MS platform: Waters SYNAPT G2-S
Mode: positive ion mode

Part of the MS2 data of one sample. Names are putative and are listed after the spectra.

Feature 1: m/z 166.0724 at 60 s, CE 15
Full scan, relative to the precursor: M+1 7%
107.0236=9 (C5H3N2O+ (loss of CH5N3)), 110.0355=31 (C4H4N3O+ (loss of C2H4N2)), 124.0513=37 (C5H6N3O+ (loss of CH2N2)), 135.0300=8 (C5H3N4O+ (loss of CH5N)), 149.0459=100 (C6H5N4O+ (loss of NH3)), 150.0468=3, 166.0727=49 (C6H8N5O+ precursor)
Feature 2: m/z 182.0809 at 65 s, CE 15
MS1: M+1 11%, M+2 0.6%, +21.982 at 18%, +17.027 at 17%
106.0654=19 (C7H8N+ (loss of C2H4O3)), 107.0489=25 (C7H7O+ (loss of C2H5NO2)), 109.0772=23, 110.0982=9, 117.0565=11, 118.0664=9 (C8H8N+ (loss of CH2O2 + H2O)), 119.0505=54 (C8H7O+ (loss of CH5NO2)), 119.9661=7, 120.0546=9, 121.0531=19, 121.0766=8, 122.8492=14, 123.0446=42 (C7H7O2+ (loss of C2H5NO)), 124.0459=9, 124.0504=5, 125.0457=9, 125.0547=15, 125.0737=30, 126.0523=10, 127.0222=8, 136.0744=100 (C8H10NO+ (loss of CH2O2)), 136.0784=64, 137.0788=27, 138.0542=12 (C7H8NO2+ (loss of C2H4O)), 148.0484=35, 150.1274=8, 164.0168=9, 166.0912=16, 167.0424=14, 168.9193=11, 170.0763=13, 170.0806=24
Feature 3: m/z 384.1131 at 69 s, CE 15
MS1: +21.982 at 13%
100.0748=5, 110.0718=29, 119.0366=10, 121.0522=4, 122.0731=5, 135.0664=4, 136.0615=29, 137.0459=6, 146.0450=4, 148.0623=12 (C6H6N5+), 156.0780=11, 160.0636=3, 162.0768=51, 163.0781=3, 163.0855=9, 164.0831=10, 166.9155=4, 183.0099=4, 188.0569=23, 189.0584=4, 192.0458=5, 192.0508=15, 193.0432=4, 206.0689=9, 207.0860=6, 208.0891=4, 219.0023=4, 225.0949=4, 234.0618=13, 235.0838=6, 251.1466=4, 252.0713=100, 253.0703=6, 253.0800=8, 256.0693=4, 277.9102=4
Feature 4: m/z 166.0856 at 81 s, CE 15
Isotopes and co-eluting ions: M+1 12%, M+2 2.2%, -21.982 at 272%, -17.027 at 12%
100.0793=4, 102.0463=4, 103.0545=55 (C8H7+ (loss of CH5NO2)), 104.0575=3, 120.0814=100 (C8H10N+ phenylalanine immonium), 121.0851=11, 166.0845=4 (C9H12NO2+ precursor)
Feature 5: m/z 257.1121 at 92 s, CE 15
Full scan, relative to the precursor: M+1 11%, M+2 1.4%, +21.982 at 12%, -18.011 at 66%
100.0229=6, 108.0437=83 (C6H6NO+ (loss of C5H11NO4)), 109.0524=6, 111.0527=7, 114.0651=7, 118.0637=4, 121.0279=25 (C7H5O2+ (loss of C4H12N2O3)), 122.0284=5, 122.9108=4, 124.0723=4, 125.0701=31 (C6H9N2O+ (loss of C5H8O4)), 130.0521=5, 138.0556=4, 139.0404=7 (C7H7O3+ (loss of C4H10N2O2)), 144.1027=11 (C7H14NO2+ (loss of C4H3NO3)), 146.0291=5, 149.0235=51 (C8H5O3+ (loss of C3H12N2O2)), 152.9036=3, 157.9744=3, 172.0292=4, 194.9210=4, 212.0422=3, 212.0702=4, 240.0861=100 (C11H14NO5+ (loss of NH3)), 241.0875=13, 257.1120=46 (C11H17N2O5+ precursor)
Feature 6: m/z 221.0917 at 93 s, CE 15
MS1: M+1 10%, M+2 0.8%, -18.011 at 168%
102.9435=3, 103.0541=4 (C8H7+ (loss of C3H6N2O3)), 104.0502=11 (C7H6N+ (loss of C4H7NO3)), 108.9767=3, 123.0698=4, 123.9854=3, 128.0490=5 (C9H6N+ (loss of C2H7NO3)), 130.0646=100 (C9H8N+ (loss of C2H5NO3)), 131.0680=10, 132.0447=30 (C8H6NO+ (loss of C3H7NO2)), 151.9246=6, 157.0684=4, 157.0759=25 (C10H9N2+ (loss of CH2O2 + H2O)), 158.0603=32 (C10H8NO+ (loss of CH5NO2)), 159.0658=8, 175.0879=8 (C10H11N2O+ (loss of CH2O2)), 180.9574=7, 182.9955=3, 198.9700=5, 204.0526=5
Feature 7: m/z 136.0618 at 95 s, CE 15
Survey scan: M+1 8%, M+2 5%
103.1032=33, 103.9219=15, 119.0354=100 (C5H3N4+ (loss of NH3)), 120.0191=24, 133.8493=24, 136.0630=73 (C5H6N5+ precursor)
Feature 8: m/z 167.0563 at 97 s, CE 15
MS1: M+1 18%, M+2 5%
110.0370=4, 120.0810=5, 124.0509=100 (C5H6N3O+ (loss of HNCO)), 125.0541=4, 150.0306=29 (C6H4N3O2+ (loss of NH3)), 167.0565=26 (C6H7N4O2+ precursor)
Feature 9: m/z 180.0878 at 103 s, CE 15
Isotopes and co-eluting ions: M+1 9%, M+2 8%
100.0766=3, 106.0315=3, 107.0364=6, 108.0411=2, 108.0470=4, 109.0274=2, 110.0352=43 (C4H4N3O+ (loss of C3H6N2)), 120.0200=6, 122.0586=9, 124.0754=11, 133.0502=2 (C6H5N4+ (loss of CH5NO)), 135.0302=54 (C5H3N4O+ (loss of C2H7N)), 135.0671=7 (C6H7N4+ (loss of CH3NO)), 136.0359=10, 136.0404=2, 136.0747=3, 137.0439=7, 137.0717=2, 137.0806=8, 137.0849=7, 138.0875=3, 146.0583=2, 147.0553=7, 147.0697=4, 150.0322=4, 152.0619=3, 154.0640=4, 160.0745=3, 162.0765=7 (C7H8N5+ (loss of H2O)), 162.0911=3, 163.0546=2, 163.0629=7 (C7H7N4O+ (loss of NH3)), 164.0644=2, 165.0637=5, 166.0678=3, 180.0886=100 (C7H10N5O+ precursor)
Feature 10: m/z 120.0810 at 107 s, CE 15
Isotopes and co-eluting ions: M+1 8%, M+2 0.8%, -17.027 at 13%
102.0455=3, 103.0542=100 (C8H7+ (loss of NH3)), 104.0573=12, 111.0422=5, 118.0653=9, 120.0810=59 (C8H10N+ precursor)
Feature 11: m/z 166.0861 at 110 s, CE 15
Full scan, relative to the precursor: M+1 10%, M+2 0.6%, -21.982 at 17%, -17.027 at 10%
102.0783=4, 103.0554=12 (C8H7+ (loss of CH5NO2)), 104.0607=10, 105.0687=8 (C8H9+ (loss of CH3NO2)), 106.0661=5 (C7H8N+ (loss of C2H4O2)), 107.0126=8, 107.0615=4, 107.0835=9, 109.0523=6, 110.0356=16, 111.0379=4, 115.0542=4, 120.0817=100 (C8H10N+ (loss of CH2O2)), 122.0602=5 (C7H8NO+ (loss of C2H4O)), 122.0931=4, 124.0732=4, 124.0766=8 (C7H10NO+ (loss of C2H2O)), 128.0192=5, 128.0489=5, 132.0453=6 (C8H6NO+ (loss of CH6O)), 132.0844=11, 134.9771=8, 136.0636=5, 137.0470=5, 149.1159=4, 150.0927=4, 151.0375=9, 151.0863=8, 153.0713=5, 155.0543=7, 164.0671=7, 166.0854=33 (C9H12NO2+ precursor)
Feature 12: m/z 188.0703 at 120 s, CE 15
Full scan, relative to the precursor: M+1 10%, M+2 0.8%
115.0546=21, 116.0496=61 (C8H6N+ (loss of C3H4O2)), 117.0562=14, 117.0697=3 (C9H9+ (loss of C2HNO2)), 118.0654=42 (C8H8N+ (loss of C3H2O2)), 119.0680=4, 142.0653=9, 143.0730=24, 144.0447=100 (C9H6NO+ (loss of C2H4O)), 144.0807=10 (C10H10N+ (loss of CO2)), 145.0478=8, 146.0600=16 (C9H8NO+ (loss of C2H2O)), 162.0549=21 (C9H8NO2+ (loss of C2H2)), 170.0599=4
Feature 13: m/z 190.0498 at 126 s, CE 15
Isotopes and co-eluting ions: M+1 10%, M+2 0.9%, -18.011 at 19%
105.0565=4, 105.0707=5, 106.0656=7 (C7H8N+ (loss of C3O3)), 116.0348=7, 116.0493=36 (C8H6N+ (loss of C2H2O3)), 117.0480=6, 119.0680=7, 121.0290=7 (C7H5O2+ (loss of C3H3NO)), 122.0605=4, 124.0883=5, 126.0486=5, 127.0540=8, 128.1063=12, 131.0840=5, 132.0832=6, 133.0646=8, 135.0434=13 (C8H7O2+ (loss of C2HNO)), 137.0564=11, 144.0450=100 (C9H6NO+ (loss of CH2O2)), 144.0885=12, 145.0480=18, 145.0619=5, 145.0664=5, 146.0572=8, 147.0563=9, 150.0285=7, 158.0990=9, 160.0722=5, 162.0523=9, 163.0599=4, 165.0185=7, 175.0836=9, 176.0705=5, 177.0780=5, 178.0229=5, 178.0293=12
Feature 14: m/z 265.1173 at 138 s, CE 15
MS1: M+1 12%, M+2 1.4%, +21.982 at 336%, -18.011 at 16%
129.0665=5 (C5H9N2O2+ (loss of C8H8O2)), 130.0503=100 (C5H8NO3+ (*C(CCC(N)=O)C(=O)O)), 131.0536=5, 136.0761=11 (C8H10NO+ (*NC(=O)Cc1ccccc1))
Feature 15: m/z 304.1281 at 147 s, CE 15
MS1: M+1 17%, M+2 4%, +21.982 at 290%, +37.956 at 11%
103.0544=4, 130.0655=100 (C9H8N+ (loss of C6H10N2O4)), 131.0686=10, 158.0605=5 (C10H8NO+ (loss of C5H10N2O3))
Feature 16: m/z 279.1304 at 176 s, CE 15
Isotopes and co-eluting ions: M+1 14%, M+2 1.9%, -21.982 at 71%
109.0649=100 (C7H9O+ (loss of C5H11N2NaO3)), 119.0845=3, 121.9926=5, 122.0977=4, 124.0383=7, 128.0600=4, 129.0709=4, 130.0499=51 (C5H8NO3+ (loss of C7H12NNaO)), 137.0593=20 (C8H9O2+ (loss of C4H11N2NaO2)), 151.0479=26 (C5H8N2NaO2+ (loss of C7H12O2)), 152.0316=14 (C5H7NNaO3+ (loss of C7H13NO)), 154.0789=3, 163.0852=4 (C7H12N2NaO+ (loss of C5H8O3)), 164.0253=3, 166.0167=3, 167.0737=3, 169.0588=15 (C5H10N2NaO3+ (loss of C7H10O)), 173.0555=16 (C6H9N2O4+ (loss of C6H11Na)), 173.2174=3, 175.1116=5, 179.0392=4, 185.0294=4, 195.9144=3, 196.0398=3, 198.0706=4, 201.0457=12, 233.0809=3, 234.1086=5 (C11H17NNaO3+ (loss of CH3NO)), 262.1055=12 (C12H17NNaO4+ (loss of NH3)), 263.1081=7, 265.1220=4, 279.1301=67 (C12H20N2NaO4+ precursor)
Feature 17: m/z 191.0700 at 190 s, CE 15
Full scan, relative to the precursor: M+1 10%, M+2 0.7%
101.0366=7, 102.0465=47, 103.0554=32 (C8H7+ (loss of C3H4O3)), 105.0342=57 (C7H5O+ (loss of C4H6O2)), 105.0710=7 (C8H9+ (loss of C3H2O3)), 106.1384=9, 107.0484=7 (C7H7O+ (loss of C4H4O2)), 113.9764=7, 117.0329=26 (C8H5O+ (loss of C3H6O2)), 117.0677=9, 118.0400=14, 119.0499=100 (C8H7O+ (loss of C3H4O2)), 120.0566=48, 121.0582=11, 122.0349=7, 122.9881=8, 125.0703=6, 131.0486=9 (C9H7O+ (loss of C2H4O2)), 131.0844=7, 132.0575=46, 133.0285=53 (C8H5O2+ (loss of C3H6O)), 133.0624=11, 133.1026=8, 136.0483=8, 144.1024=6, 146.0346=9, 147.0439=48 (C9H7O2+ (loss of C2H4O)), 147.9131=9, 148.0464=23, 148.0512=86, 149.9855=6, 150.0327=7, 160.0510=21, 163.0754=67 (C10H11O2+ (loss of CO)), 177.0536=8 (C10H9O3+ (loss of CH2)), 191.0699=42 (C11H11O3+ precursor)
Feature 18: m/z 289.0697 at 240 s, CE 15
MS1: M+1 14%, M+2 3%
105.0342=5 (C7H5O+ (loss of C8H8O5)), 115.0516=5, 117.0282=4, 117.0332=10 (C8H5O+ (loss of C7H8O5)), 120.0811=4, 128.0611=5, 135.0460=9, 135.0820=3, 136.0457=4, 137.0502=7, 145.0310=18, 146.0296=3, 147.1183=4, 153.0181=100 (C7H5O4+ (loss of C8H8O2)), 154.0173=8, 154.0789=4, 155.0190=8, 157.0692=3, 159.0446=8 (C10H7O2+ (loss of C5H6O4)), 163.0394=21 (C9H7O3+ (loss of C6H6O3)), 164.0454=4, 168.1397=7, 173.0229=5, 174.0864=6, 188.0128=3, 196.1130=4, 198.0120=7, 203.0381=9, 207.0711=3, 212.0424=4, 215.0766=4, 219.0678=5, 229.0872=4, 242.1077=3, 277.1038=4, 289.0703=7 (C15H13O6+ precursor)

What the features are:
1 (166.0724): Ion C6H8N5O+, likely [M+H]+ of C6H7N5O; structure open. Likely class: Imidazopyrimidines. Confidence 0.99.
Possible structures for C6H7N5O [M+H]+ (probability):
  1-Methylguanine, Cn1c(N)nc2nc[nH]c2c1=O (0.28)
  7-MeG, Cn1cnc2nc(N)nc(O)c21 (0.06)
  2-amino-9-methanidyl-1,9-dihydropurin-9-ium-6-one, [CH2-][NH+]1C=Nc2c1nc(N)[nH]c2=O (0.05)
  none of these (0.61)
2 (182.0809): Ion formula C9H12NO3+; adduct and structure open.
Possible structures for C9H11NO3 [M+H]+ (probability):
  Tyrosine, NC(Cc1ccc(O)cc1)C(=O)O (0.16)
  4,6,7-Trihydroxy-1,2,3,4-tetrahydroisoquinoline, Oc1cc2c(cc1O)C(O)CNC2 (0.04)
  3-Hydroxyphenylalanine, NC(Cc1cccc(O)c1)C(=O)O (0.04)
  none of these (0.76)
3 (384.1131): [M+H]+ of C14H17N5O8. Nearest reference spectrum S-N6-succinyladenosine, O=C(O)CC(Nc1ncnc2c1ncn2C1OC(CO)C(O)C1O)C(=O)O; the fit is partial, so an isomer is as likely. (Nucleosides, nucleotides, and analogues / Purine nucleosides)
4 (166.0856): Best structure, with high confidence: Phenylalanine, NC(Cc1ccccc1)C(=O)O (C9H11NO2, [M+H]+). Likely class: Carboxylic acids and derivatives. Confidence 0.92.
Possible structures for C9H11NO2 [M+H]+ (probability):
  Phenylalanine, NC(Cc1ccccc1)C(=O)O (0.92)
  none of these (0.08)
5 (257.1121): Best ion formula, uncertain: C11H17N2O5+.
Possible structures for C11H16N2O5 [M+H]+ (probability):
  1-(beta-Ribofuranosyl)-1,4-dihydronicotinamide, NC(=O)C1=CN(C2OC(CO)C(O)C2O)C=CC1 (0.47)
  none of these (0.53)
6 (221.0917): Ion C11H13N2O3+, likely [M+H]+ of C11H12N2O3; structure open. Likely class: Indoles and derivatives.
Possible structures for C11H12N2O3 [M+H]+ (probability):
  Oxindolylalanine, NC(CC1C(=O)Nc2ccccc21)C(=O)O (0.39)
  2-amino-3-(3-hydroxyindol-3-yl)propanoic acid, NC(CC1(O)C=Nc2ccccc21)C(=O)O (0.05)
  2-(3-amino-2-oxo-3,4-dihydro-1H-quinolin-4-yl)acetic acid, NC1C(=O)Nc2ccccc2C1CC(=O)O (0.04)
  NC1CC2(O)C(O)c3ccccc3N2C1=O (in silico) (0.03)
  none of these (0.49)
7 (136.0618): Ion formula C5H6N5+; adduct and structure open. May be an in-source fragment.
8 (167.0563): Ion C6H7N4O2+, likely [M+H]+ of C6H6N4O2; structure open. Likely class: Imidazopyrimidines.
Possible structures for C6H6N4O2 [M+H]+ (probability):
  7-methylxanthine, Cn1cnc2nc(O)nc(O)c21 (0.48)
  3-Methylxanthine, Cn1c(=O)[nH]c(=O)c2[nH]cnc21 (0.07)
  9-Methylxanthine, Cn1cnc2c(=O)[nH]c(=O)[nH]c21 (0.04)
  none of these (0.41)
9 (180.0878): Ion C7H10N5O+, likely [M+H]+ of C7H9N5O; structure open. Confidence 0.94.
Possible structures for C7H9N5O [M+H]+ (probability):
  CN(C)c1nc2nc[nH]c2c(=O)[nH]1 (0.26)
  8-(dimethylamino)-3,7-dihydropurin-2-one, CN(C)c1nc2[nH]c(=O)ncc2[nH]1 (0.03)
  none of these (0.71)
10 (120.0810): Ion formula C8H10N+; adduct and structure open. Confidence 1.00.
11 (166.0861): Ion formula C9H12NO2+; adduct and structure open.
12 (188.0703): Level 3: related to the [M+H]+ ion of Methyl indole-3-carboxylate, COC(=O)c1c[nH]c2ccccc12, with +C (+12.0000 Da). 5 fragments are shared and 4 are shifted. Formula C11H9NO2, [M+H]+. The link is tentative.
13 (190.0498): Ion formula C10H8NO3+; adduct and structure open.
14 (265.1173): Best structure, with high confidence: Phenylacetylglutamine, NC(=O)CCC(NC(=O)Cc1ccccc1)C(=O)O (C13H16N2O4, [M+H]+). Likely class: Carboxylic acids and derivatives. Confidence 0.94.
Possible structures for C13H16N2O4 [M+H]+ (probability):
  Phenylacetylglutamine, NC(=O)CCC(NC(=O)Cc1ccccc1)C(=O)O (0.94)
  none of these (0.06)
15 (304.1281): Ion C15H18N3O4+, likely [M+H]+ of C15H17N3O4; structure open. Likely class: Carboxylic acids and derivatives.
Possible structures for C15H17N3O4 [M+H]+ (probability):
  indol-3-ylacetylglutamine, NC(=O)CCC(NC(=O)Cc1c[nH]c2ccccc12)C(=O)O (0.21)
  NC(=O)C(CCC(=O)O)NC(=O)Cc1c[nH]c2ccccc12 (in silico) (0.03)
  none of these (0.76)
16 (279.1304): Ion C12H20N2NaO4+, likely [M+Na]+ of C12H20N2O4; structure open. Likely class: Carboxylic acids and derivatives.
17 (191.0700): Ion formula C11H11O3+; adduct and structure open. Confidence 1.00.
18 (289.0697): Ion formula C15H13O6+; adduct and structure open. Likely class: Flavonoids. Confidence 0.99.
Possible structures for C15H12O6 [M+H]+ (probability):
  Eriodictyol, O=C1CC(c2ccc(O)c(O)c2)Oc2cc(O)cc(O)c21 (0.07)
  O=C1CC(c2ccc(O)c(O)c2)Oc2ccc(O)c(O)c21 (0.03)
  none of these (0.90)
